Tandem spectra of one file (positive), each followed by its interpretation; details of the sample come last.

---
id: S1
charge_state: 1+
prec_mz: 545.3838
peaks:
  55.055: 2939  # C4H7+
  67.055: 6021  # C5H7+
  79.055: 4231  # C6H7+
  81.034: 2290  # C5H5O+
  81.071: 5610  # C6H9+
  83.086: 2080  # C6H11+
  91.055: 3320  # C7H7+
  93.070: 3279  # C7H9+
  95.050: 1910  # C6H7O+
  95.086: 3110  # C7H11+
  97.102: 2130  # C7H13+
  105.070: 2939  # C8H9+
  107.086: 2700  # C8H11+
  109.102: 2571  # C8H13+
  119.086: 2460  # C9H11+
  121.101: 1780  # C9H13+
  131.086: 2250  # C10H11+
  133.101: 1730  # C10H13+
  145.101: 1851  # C11H13+
  301.252: 1990
  527.373: 5381  # C33H51O5+
  545.384: 10000  # C33H53O6+ (precursor)
Annotation: Ion formula C33H53O6+; adduct and structure open. CE 27.5.

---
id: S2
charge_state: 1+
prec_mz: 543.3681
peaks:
  55.055: 2440  # C4H7+
  67.055: 5479  # C5H7+
  69.071: 1720  # C5H9+
  79.055: 6582  # C6H7+
  81.071: 6060  # C6H9+
  91.055: 3960  # C7H7+
  93.070: 7280  # C7H9+
  95.050: 1541  # C6H7O+
  95.086: 5259  # C7H11+
  105.070: 3010  # C8H9+
  107.086: 4761  # C8H11+
  117.070: 1700  # C9H9+
  119.086: 2620  # C9H11+
  121.101: 2800  # C9H13+
  131.086: 1639  # C10H11+
  133.101: 1840  # C10H13+
  135.117: 4900  # C10H15+
  145.101: 3420  # C11H13+
  163.112: 5620  # C11H15O+
  227.128: 10000  # C12H19O4+
  275.201: 1890  # C18H27O2+
  543.368: 8711  # C33H51O6+ (precursor)
Annotation: Ion formula C33H51O6+; adduct and structure open. CE 27.5.

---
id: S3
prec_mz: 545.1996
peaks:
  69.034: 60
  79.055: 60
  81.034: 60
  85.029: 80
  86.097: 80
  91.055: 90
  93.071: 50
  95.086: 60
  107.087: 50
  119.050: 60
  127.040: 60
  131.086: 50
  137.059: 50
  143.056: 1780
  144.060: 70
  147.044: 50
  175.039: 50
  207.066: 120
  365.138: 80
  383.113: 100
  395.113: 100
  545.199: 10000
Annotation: Unassigned. CE 27.5.

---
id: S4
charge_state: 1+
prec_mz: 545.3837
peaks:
  55.055: 3601  # C4H7+
  67.055: 6401  # C5H7+
  79.055: 4641  # C6H7+
  81.034: 2250  # C5H5O+
  81.071: 6099  # C6H9+
  83.086: 1899  # C6H11+
  91.055: 3840  # C7H7+
  93.070: 4060  # C7H9+
  95.050: 2090  # C6H7O+
  95.086: 3989  # C7H11+
  97.102: 2130  # C7H13+
  105.070: 3250  # C8H9+
  107.086: 2791  # C8H11+
  109.102: 2480  # C8H13+
  119.086: 2830  # C9H11+
  131.086: 2380  # C10H11+
  133.102: 2010  # C10H13+
  145.101: 2310  # C11H13+
  267.159: 2209  # C15H23O4+
  301.253: 2050  # C21H33O+
  527.373: 5918  # C33H51O5+
  545.384: 10000  # C33H53O6+ (precursor)
Annotation: Ion formula C33H53O6+; adduct and structure open. CE 27.5.

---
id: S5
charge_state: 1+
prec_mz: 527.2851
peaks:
  55.055: 2939  # C4H7+
  57.034: 2910  # C3H5O+
  61.029: 2910  # C2H5O2+
  67.055: 8970  # C5H7+
  69.034: 3669  # C4H5O+
  79.055: 5820  # C6H7+
  81.034: 4331  # C5H5O+
  81.071: 10000  # C6H9+
  83.050: 2700  # C5H7O+
  85.029: 4609  # C4H5O2+
  91.055: 9419  # C7H7+
  93.070: 6309  # C7H9+
  95.086: 3391  # C7H11+
  97.029: 3159  # C5H5O2+
  105.070: 7051  # C8H9+
  107.086: 5601  # C8H11+
  109.102: 6392  # C8H13+
  133.101: 9761  # C10H13+
  151.112: 6309  # C10H15O+
  253.143: 3979  # C14H21O4+
  273.185: 2839  # C18H25O2+
  365.233: 3999  # C21H33O5+
Annotation: Ion formula C27H43O10+; adduct and structure open. CE 27.5.

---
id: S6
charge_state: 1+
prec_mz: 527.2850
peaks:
  55.055: 2981  # C4H7+
  67.055: 4250  # C5H7+
  69.034: 2539  # C4H5O+
  69.071: 2900  # C5H9+
  79.055: 3501  # C6H7+
  81.034: 3530  # C5H5O+
  81.071: 3459  # C6H9+
  85.029: 2839  # C4H5O2+
  91.055: 2881  # C7H7+
  93.070: 2629  # C7H9+
  95.050: 2271  # C6H7O+
  95.086: 1920  # C7H11+
  97.029: 2410  # C5H5O2+
  105.070: 1899  # C8H9+
  107.086: 2111  # C8H11+
  109.102: 2000  # C8H13+
  119.086: 1820  # C9H11+
  223.133: 1770  # C13H19O3+
  273.185: 2510  # C18H25O2+
  291.195: 10000  # C18H27O3+
  365.233: 2849  # C21H33O5+
  527.278: 3020
Annotation: Ion formula C27H43O10+; adduct and structure open. CE 27.5.

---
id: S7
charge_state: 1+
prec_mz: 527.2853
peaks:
  55.055: 3069  # C4H7+
  57.034: 1730  # C3H5O+
  67.055: 4060  # C5H7+
  69.034: 3130  # C4H5O+
  69.071: 3059  # C5H9+
  79.055: 3660  # C6H7+
  81.034: 3369  # C5H5O+
  81.071: 4209  # C6H9+
  85.029: 2871  # C4H5O2+
  91.055: 3030  # C7H7+
  93.070: 2859  # C7H9+
  95.050: 2010  # C6H7O+
  95.086: 1710  # C7H11+
  97.029: 3250  # C5H5O2+
  97.102: 2170  # C7H13+
  105.070: 2350  # C8H9+
  107.086: 2140  # C8H11+
  119.086: 1750  # C9H11+
  273.185: 2639  # C18H25O2+
  291.195: 10000  # C18H27O3+
  365.232: 3220  # C21H33O5+
  527.282: 2510  # C27H43O10+ (precursor)
Annotation: Ion formula C27H43O10+; adduct and structure open. CE 27.5.

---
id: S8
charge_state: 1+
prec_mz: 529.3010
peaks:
  55.055: 2991  # C4H7+
  56.966: 3311
  61.029: 3840  # C2H5O2+
  67.055: 9019  # C5H7+
  69.071: 4189  # C5H9+
  69.914: 4099
  79.055: 7808  # C6H7+
  81.034: 3240  # C5H5O+
  81.071: 8472  # C6H9+
  85.029: 3110  # C4H5O2+
  91.055: 8530  # C7H7+
  93.071: 6309  # C7H9+
  95.086: 4451  # C7H11+
  105.071: 5791  # C8H9+
  107.086: 3879  # C8H11+
  109.102: 3931  # C8H13+
  119.086: 3831  # C9H11+
  131.086: 4399  # C10H11+
  133.101: 3831  # C10H13+
  275.200: 5518  # C18H27O2+
  349.238: 10000  # C21H33O4+
  367.180: 6958
Annotation: Ion formula C27H45O10+; adduct and structure open. CE 27.5.

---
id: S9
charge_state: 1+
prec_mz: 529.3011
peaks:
  57.034: 2010  # C3H5O+
  61.029: 4299  # C2H5O2+
  67.055: 5859  # C5H7+
  69.034: 2440  # C4H5O+
  69.071: 2390  # C5H9+
  79.055: 4910  # C6H7+
  81.034: 2290  # C5H5O+
  81.071: 10000  # C6H9+
  85.029: 4341  # C4H5O2+
  91.055: 5361  # C7H7+
  93.070: 4551  # C7H9+
  95.086: 3459  # C7H11+
  97.029: 3020  # C5H5O2+
  105.070: 4810  # C8H9+
  107.086: 3110  # C8H11+
  119.086: 4209  # C9H11+
  131.086: 2030  # C10H11+
  133.101: 2810  # C10H13+
  145.101: 2180  # C11H13+
  275.201: 6060  # C18H27O2+
  349.238: 4199  # C21H33O4+
  367.248: 3169  # C21H35O5+
Annotation: Ion formula C27H45O10+; adduct and structure open. CE 27.5.
Ranked candidates for C27H44O10 [M+H]+: 11% CCC=CCC1C(=O)C=CC1CCCCCCCC(=O)OCC(O)COC1OC(CO)C(O)C(O)C1O | 89% not listed

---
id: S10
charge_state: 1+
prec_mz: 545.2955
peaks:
  55.055: 4089  # C4H7+
  67.055: 6138  # C5H7+
  69.034: 3501  # C4H5O+
  69.071: 3259  # C5H9+
  79.055: 5532  # C6H7+
  81.034: 7759  # C5H5O+
  81.071: 6699  # C6H9+
  83.086: 3450  # C6H11+
  85.029: 3721  # C4H5O2+
  91.055: 4939  # C7H7+
  93.070: 4810  # C7H9+
  95.050: 3650  # C6H7O+
  97.029: 3149  # C5H5O2+
  97.102: 4199  # C7H13+
  105.070: 3679  # C8H9+
  119.086: 4080  # C9H11+
  193.122: 3621  # C12H17O2+
  211.133: 4719  # C12H19O3+
  273.185: 3240  # C18H25O2+
  285.170: 4260  # C15H25O5+
  291.196: 10000  # C18H27O3+
  365.232: 7539  # C21H33O5+
Annotation: Ion formula C27H45O11+; adduct and structure open. CE 27.5.

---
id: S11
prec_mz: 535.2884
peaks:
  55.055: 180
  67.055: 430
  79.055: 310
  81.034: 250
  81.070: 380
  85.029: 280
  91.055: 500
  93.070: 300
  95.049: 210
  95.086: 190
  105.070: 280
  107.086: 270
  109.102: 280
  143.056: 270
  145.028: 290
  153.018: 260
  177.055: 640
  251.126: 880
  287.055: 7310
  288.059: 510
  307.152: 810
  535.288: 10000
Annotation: No confident match or formula. CE 27.5.

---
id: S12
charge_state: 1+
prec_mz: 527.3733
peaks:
  55.055: 1340  # C4H7+
  67.055: 2681  # C5H7+
  69.071: 1120  # C5H9+
  79.055: 1899  # C6H7+
  81.071: 2590  # C6H9+
  91.055: 1750  # C7H7+
  93.070: 1740  # C7H9+
  95.086: 1660  # C7H11+
  105.070: 1840  # C8H9+
  107.086: 1130  # C8H11+
  117.070: 1230  # C9H9+
  119.086: 1160  # C9H11+
  129.070: 1220  # C10H9+
  131.086: 1801  # C10H11+
  143.086: 1591  # C11H11+
  145.101: 1440  # C11H13+
  157.101: 1300  # C12H13+
  159.117: 1110  # C12H15+
  171.117: 1379  # C13H15+
  183.117: 1070  # C14H15+
  435.326: 1820  # C30H43O2+
  527.373: 10000  # C33H51O5+ (precursor)
Annotation: Ion formula C33H51O5+; adduct and structure open. CE 27.5.

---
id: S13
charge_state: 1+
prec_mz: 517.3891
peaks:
  55.055: 1150  # C4H7+
  67.055: 2360  # C5H7+
  69.071: 1260  # C5H9+
  79.055: 1790  # C6H7+
  81.071: 3030  # C6H9+
  91.055: 1541  # C7H7+
  93.070: 2250  # C7H9+
  95.086: 2280  # C7H11+
  105.070: 2100  # C8H9+
  107.086: 1340  # C8H11+
  109.102: 1150  # C8H13+
  119.086: 2010  # C9H11+
  121.101: 1270  # C9H13+
  131.086: 1220  # C10H11+
  133.101: 1470  # C10H13+
  145.101: 1240  # C11H13+
  147.117: 1110  # C11H15+
  159.117: 1190  # C12H15+
  173.133: 860  # C13H17+
  425.341: 1270  # C29H45O2+
  499.378: 1689  # C32H51O4+
  517.386: 10000  # C32H53O5+ (precursor)
Annotation: Ion formula C32H53O5+; adduct and structure open. CE 27.5.

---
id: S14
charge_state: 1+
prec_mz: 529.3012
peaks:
  55.019: 680  # C3H3O+
  55.055: 740  # C4H7+
  61.029: 800  # C2H5O2+
  67.055: 1460  # C5H7+
  69.071: 910  # C5H9+
  79.055: 1160  # C6H7+
  81.071: 1479  # C6H9+
  85.029: 1010  # C4H5O2+
  91.055: 1200  # C7H7+
  93.070: 1090  # C7H9+
  95.086: 820  # C7H11+
  97.029: 850  # C5H5O2+
  97.065: 1050  # C6H9O+
  105.070: 1100  # C8H9+
  107.086: 1270  # C8H11+
  119.086: 880  # C9H11+
  125.096: 650  # C8H13O+
  133.101: 710  # C10H13+
  149.096: 830  # C10H13O+
  271.060: 10000  # C15H11O5+
  275.201: 1591  # C18H27O2+
  349.238: 1740  # C21H33O4+
Annotation: Ion formula C27H45O10+; adduct and structure open. CE 27.5.
Ranked candidates for C27H44O10 [M+H]+: 11% CCC=CCC1C(=O)C=CC1CCCCCCCC(=O)OCC(O)COC1OC(CO)C(O)C(O)C1O | 89% not listed

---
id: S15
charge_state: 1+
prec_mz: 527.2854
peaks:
  55.055: 2930  # C4H7+
  61.029: 2949  # C2H5O2+
  67.055: 9932  # C5H7+
  69.034: 4641  # C4H5O+
  69.071: 3069  # C5H9+
  79.055: 6528  # C6H7+
  81.034: 5308  # C5H5O+
  81.071: 10000  # C6H9+
  85.029: 4600  # C4H5O2+
  91.055: 8789  # C7H7+
  93.070: 6401  # C7H9+
  95.050: 2891  # C6H7O+
  95.086: 3359  # C7H11+
  97.029: 3530  # C5H5O2+
  105.070: 6152  # C8H9+
  107.086: 4871  # C8H11+
  109.102: 7041  # C8H13+
  133.101: 9751  # C10H13+
  151.112: 5840  # C10H15O+
  253.143: 3340  # C14H21O4+
  273.185: 3191  # C18H25O2+
  365.233: 3501  # C21H33O5+
Annotation: Ion formula C27H43O10+; adduct and structure open. CE 27.5.

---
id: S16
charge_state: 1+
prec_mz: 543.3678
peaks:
  55.055: 1310  # C4H7+
  67.055: 3201  # C5H7+
  69.071: 1030  # C5H9+
  79.055: 4231  # C6H7+
  81.071: 3330  # C6H9+
  83.086: 710  # C6H11+
  91.055: 1980  # C7H7+
  93.070: 5190  # C7H9+
  95.050: 1020  # C6H7O+
  95.086: 4099  # C7H11+
  105.070: 1580  # C8H9+
  107.050: 830  # C7H7O+
  107.086: 3250  # C8H11+
  117.070: 1100  # C9H9+
  119.086: 1440  # C9H11+
  121.101: 1949  # C9H13+
  135.117: 4399  # C10H15+
  145.101: 2710  # C11H13+
  163.112: 5098  # C11H15O+
  181.122: 1270  # C11H17O2+
  227.128: 10000  # C12H19O4+
  543.368: 4951  # C33H51O6+ (precursor)
Annotation: Ion formula C33H51O6+; adduct and structure open. CE 27.5.

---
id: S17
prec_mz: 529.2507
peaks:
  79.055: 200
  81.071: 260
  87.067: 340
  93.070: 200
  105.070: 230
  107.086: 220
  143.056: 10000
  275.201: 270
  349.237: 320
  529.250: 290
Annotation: No confident match or formula. CE 27.5.

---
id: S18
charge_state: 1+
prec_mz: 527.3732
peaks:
  55.055: 1240  # C4H7+
  67.055: 2600  # C5H7+
  79.055: 1851  # C6H7+
  81.071: 2440  # C6H9+
  91.055: 1890  # C7H7+
  93.070: 2010  # C7H9+
  95.086: 1510  # C7H11+
  105.070: 1899  # C8H9+
  107.086: 1060  # C8H11+
  117.070: 1060  # C9H9+
  119.086: 1460  # C9H11+
  129.070: 1190  # C10H9+
  131.086: 1730  # C10H11+
  133.101: 1090  # C10H13+
  143.085: 1650  # C11H11+
  145.101: 1331  # C11H13+
  155.086: 1020  # C12H11+
  157.101: 1300  # C12H13+
  169.101: 1190  # C13H13+
  171.117: 1100  # C13H15+
  435.326: 1700  # C30H43O2+
  527.373: 10000  # C33H51O5+ (precursor)
Annotation: Ion formula C33H51O5+; adduct and structure open. CE 27.5.

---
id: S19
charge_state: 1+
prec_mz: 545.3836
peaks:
  55.055: 2581  # C4H7+
  67.055: 6240  # C5H7+
  79.055: 5889  # C6H7+
  81.034: 3240  # C5H5O+
  81.071: 6499  # C6H9+
  83.086: 1980  # C6H11+
  91.055: 4419  # C7H7+
  93.070: 5020  # C7H9+
  95.050: 2200  # C6H7O+
  95.086: 3459  # C7H11+
  105.070: 3149  # C8H9+
  107.086: 3049  # C8H11+
  109.101: 1840  # C8H13+
  119.086: 2759  # C9H11+
  121.101: 2371  # C9H13+
  131.086: 1810  # C10H11+
  133.101: 2100  # C10H13+
  147.117: 1720  # C11H15+
  193.122: 3569  # C12H17O2+
  211.133: 3269  # C12H19O3+
  527.373: 3159  # C33H51O5+
  545.384: 10000  # C33H53O6+ (precursor)
Annotation: Ion formula C33H53O6+; adduct and structure open. CE 27.5.

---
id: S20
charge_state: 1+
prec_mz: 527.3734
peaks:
  55.055: 1680  # C4H7+
  67.055: 3469  # C5H7+
  69.071: 1420  # C5H9+
  79.055: 2571  # C6H7+
  81.071: 3269  # C6H9+
  91.055: 2440  # C7H7+
  93.070: 2460  # C7H9+
  95.086: 2321  # C7H11+
  105.070: 2700  # C8H9+
  107.086: 1680  # C8H11+
  117.070: 1541  # C9H9+
  119.086: 2030  # C9H11+
  129.070: 1780  # C10H9+
  131.086: 2661  # C10H11+
  143.086: 2220  # C11H11+
  145.101: 1920  # C11H13+
  157.101: 1780  # C12H13+
  159.117: 1570  # C12H15+
  169.101: 1429  # C13H13+
  171.117: 1680  # C13H15+
  435.326: 1940  # C30H43O2+
  527.373: 10000  # C33H51O5+ (precursor)
Annotation: Ion formula C33H51O5+; adduct and structure open. CE 27.5.

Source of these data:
Organism listed for the study: Wisteria sinensis
Mass spectrometer: Q Exactive
Dataset: Reference metabolome of Wisteria sinensis, several tissues, redundant spectra removed
